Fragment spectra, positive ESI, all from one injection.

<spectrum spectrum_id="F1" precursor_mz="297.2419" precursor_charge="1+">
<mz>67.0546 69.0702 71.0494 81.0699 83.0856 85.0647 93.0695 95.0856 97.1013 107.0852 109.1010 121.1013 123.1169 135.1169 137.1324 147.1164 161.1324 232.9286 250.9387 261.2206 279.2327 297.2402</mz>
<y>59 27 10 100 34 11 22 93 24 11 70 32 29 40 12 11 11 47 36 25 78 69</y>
<label>"C5H7+" "C5H9+" "C4H7O+" "C6H9+" "C6H11+" "C5H9O+" "C7H9+" "C7H11+" "C7H13+" "C8H11+" "C8H13+" "C9H13+" "C9H15+" "C10H15+" "C10H17+" "C11H15+" "C12H17+" "" "" "C18H29O+" "C18H31O2+" "precursor"</label>
</spectrum>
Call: Tentative: FA 18:2;O (C18H32O3, [M+H]+). RT = 319 s

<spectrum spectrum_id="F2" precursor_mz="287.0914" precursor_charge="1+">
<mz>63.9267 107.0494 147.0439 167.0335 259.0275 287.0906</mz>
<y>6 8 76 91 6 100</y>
<label>"" "C7H7O+" "C9H7O2+" "C8H7O4+" "" "precursor"</label>
</spectrum>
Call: Ion formula C16H15O5+; adduct and structure open. RT = 300 s.
Structure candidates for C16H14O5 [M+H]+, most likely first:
- 11% Sakuranetin, COc1cc(O)c2c(c1)OC(c1ccc(O)cc1)CC2=O
- 7% Helichrysetin, COc1cc(O)cc(O)c1C(=O)C=Cc1ccc(O)cc1
- 82% other

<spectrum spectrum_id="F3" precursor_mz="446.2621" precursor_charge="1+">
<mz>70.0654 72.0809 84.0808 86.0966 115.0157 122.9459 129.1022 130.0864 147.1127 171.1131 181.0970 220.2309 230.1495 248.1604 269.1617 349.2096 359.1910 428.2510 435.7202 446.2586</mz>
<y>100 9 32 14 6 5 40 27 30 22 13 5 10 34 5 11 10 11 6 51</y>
<label>"C4H8N+" "C4H10N+" "C5H10N+" "C5H12N+" "" "" "C6H13N2O+" "C6H12NO2+" "C6H15N2O2+" "C8H15N2O2+" "C9H13N2O2+" "" "C10H20N3O3+" "C10H22N3O4+" "C12H21N4O3+" "" "C15H27N4O6+" "C19H34N5O6+" "" "precursor"</label>
</spectrum>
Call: Ion C19H36N5O7+, likely [M+H]+ of C19H35N5O7; structure open. Likely class: Polypeptides. RT = 122 s.
Structure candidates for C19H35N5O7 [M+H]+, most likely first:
- 22% CC(O)C(NC(=O)C1CCCN1)C(=O)NC(C(=O)NC(CCCCN)C(=O)O)C(C)O (in silico)
- 78% other

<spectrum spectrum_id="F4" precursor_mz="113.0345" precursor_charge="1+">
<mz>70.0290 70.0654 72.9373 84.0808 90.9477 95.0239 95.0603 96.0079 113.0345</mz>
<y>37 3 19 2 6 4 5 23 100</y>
<label>"C3H4NO+" "" "" "" "" "C4H3N2O+" "" "C4H2NO2+" "precursor"</label>
</spectrum>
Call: Neutral formula C4H4N2O2 ([M+H]+); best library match Uracil, SMILES O=c1cc[nH]c(=O)[nH]1. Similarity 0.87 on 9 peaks. RT = 21 s

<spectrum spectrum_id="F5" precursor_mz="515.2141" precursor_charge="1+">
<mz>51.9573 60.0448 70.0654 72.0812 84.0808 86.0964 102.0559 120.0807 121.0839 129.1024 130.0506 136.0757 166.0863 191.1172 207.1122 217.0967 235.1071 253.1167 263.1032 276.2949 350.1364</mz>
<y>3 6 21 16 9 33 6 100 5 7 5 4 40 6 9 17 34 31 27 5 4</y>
<label>"" "C2H6NO+" "C4H8N+" "C4H10N+" "C5H10N+" "C5H12N+" "C4H8NO2+" "C8H10N+" "" "C6H13N2O+" "C5H8NO3+" "" "C9H12NO2+" "C11H15N2O+" "C11H15N2O2+" "C12H13N2O2+" "C12H15N2O3+" "" "C13H15N2O4+" "" ""</label>
</spectrum>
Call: Ion C25H31N4O8+, likely [M+H]+ of C25H30N4O8; structure open. Likely class: Polypeptides. RT = 169 s.
Structure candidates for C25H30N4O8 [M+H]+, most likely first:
- 20% NC(Cc1ccccc1)C(=O)NC(CC(=O)O)C(=O)NC(CO)C(=O)NC(Cc1ccccc1)C(=O)O (in silico)
- 80% other

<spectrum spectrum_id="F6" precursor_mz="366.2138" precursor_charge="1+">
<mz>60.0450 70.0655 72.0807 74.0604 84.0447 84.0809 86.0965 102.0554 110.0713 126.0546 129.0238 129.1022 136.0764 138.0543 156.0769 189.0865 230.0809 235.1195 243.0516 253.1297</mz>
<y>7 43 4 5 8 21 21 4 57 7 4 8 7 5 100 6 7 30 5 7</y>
<label>"C2H6NO+" "C4H8N+" "" "C3H8NO+" "C4H6NO+" "C5H10N+" "C5H12N+" "" "C5H8N3+" "C6H8NO2+" "" "C6H13N2O+" "C8H10NO+" "C7H8NO2+" "C6H10N3O2+" "C7H13N2O4+" "" "C11H15N4O2+" "" "C11H17N4O3+"</label>
</spectrum>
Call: Ion C17H28N5O4+, likely [M+H]+ of C17H27N5O4; structure open. RT = 26 s.
Structure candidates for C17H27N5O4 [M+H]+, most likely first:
- 49% CC(C)CC(N)C(=O)N1CCCC1C(=O)NC(Cc1cnc[nH]1)C(=O)O
- 6% CCC(C)C(N)C(=O)N1CCCC1C(=O)NC(Cc1cnc[nH]1)C(=O)O
- 45% other

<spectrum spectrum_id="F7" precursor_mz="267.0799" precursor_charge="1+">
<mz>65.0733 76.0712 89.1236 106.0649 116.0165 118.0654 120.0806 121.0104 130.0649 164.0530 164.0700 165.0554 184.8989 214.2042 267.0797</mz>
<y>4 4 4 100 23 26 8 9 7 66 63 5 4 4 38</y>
<label>"" "" "" "C7H8N+" "C4H6NOS+" "C8H8N+" "C8H10N+" "C7H5S+" "C9H8N+" "C9H10NS+" "C9H10NO2+" "" "" "" "precursor"</label>
</spectrum>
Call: Ion C12H15N2O3S+, likely [M+H]+ of C12H14N2O3S; structure open. Likely class: Carboxylic acids and derivatives. RT = 180 s.
Structure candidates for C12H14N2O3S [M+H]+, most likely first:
- 20% O=C(O)CNC(=O)C1CSC(c2ccccc2)N1 (in silico)
- 4% (2-aminoacetyl) 2-phenyl-1,3-thiazolidine-4-carboxylate, NCC(=O)OC(=O)C1CSC(c2ccccc2)N1
- 76% other

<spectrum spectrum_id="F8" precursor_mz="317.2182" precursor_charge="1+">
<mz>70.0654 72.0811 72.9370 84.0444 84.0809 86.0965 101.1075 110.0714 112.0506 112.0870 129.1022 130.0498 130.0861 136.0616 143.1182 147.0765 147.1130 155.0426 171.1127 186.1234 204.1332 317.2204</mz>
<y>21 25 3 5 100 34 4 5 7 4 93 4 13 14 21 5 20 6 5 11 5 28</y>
<label>"C4H8N+" "C4H10N+" "" "C4H6NO+" "C5H10N+" "C5H12N+" "C5H13N2+" "C5H8N3+" "" "" "C6H13N2O+" "C5H8NO3+" "C6H12NO2+" "" "C7H15N2O+" "" "C6H15N2O2+" "" "C8H15N2O2+" "C8H16N3O2+" "" "precursor"</label>
</spectrum>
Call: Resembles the [M+H]+ spectrum of isoleucylisoleucyllysine (CCC(C)C(N)C(=O)NC(C(=O)NC(CCCCN)C(=O)O)C(C)CC, m/z 373.2809); the precursor differs by -C4H8. So [M+H]+ of C14H28N4O4. Treat the relationship as a lead only. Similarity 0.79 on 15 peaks. RT = 24 s

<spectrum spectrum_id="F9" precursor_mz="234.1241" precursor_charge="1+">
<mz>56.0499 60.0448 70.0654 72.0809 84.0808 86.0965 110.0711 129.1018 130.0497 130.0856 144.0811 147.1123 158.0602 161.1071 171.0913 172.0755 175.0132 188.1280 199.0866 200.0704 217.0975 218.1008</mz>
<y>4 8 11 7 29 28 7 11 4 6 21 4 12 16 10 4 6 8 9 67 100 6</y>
<label>"" "C2H6NO+" "C4H8N+" "C4H10N+" "C5H10N+" "C5H12N+" "C5H8N3+" "C6H13N2O+" "" "C6H12NO2+" "C10H10N+" "" "C10H8NO+" "C10H13N2+" "C11H11N2+" "C11H10NO+" "" "" "C12H11N2O+" "" "C12H13N2O2+" ""</label>
</spectrum>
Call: Best ion formula, uncertain: C12H16N3O2+. This ion alone may not settle the call. RT = 23 s

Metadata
Organism or sample type: Rattus
MS platform: Q Exactive
Preparation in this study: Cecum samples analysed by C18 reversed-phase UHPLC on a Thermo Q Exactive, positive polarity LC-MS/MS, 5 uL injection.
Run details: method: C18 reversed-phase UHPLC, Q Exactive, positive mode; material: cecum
Dataset: SEED - Rat Cecum
Repository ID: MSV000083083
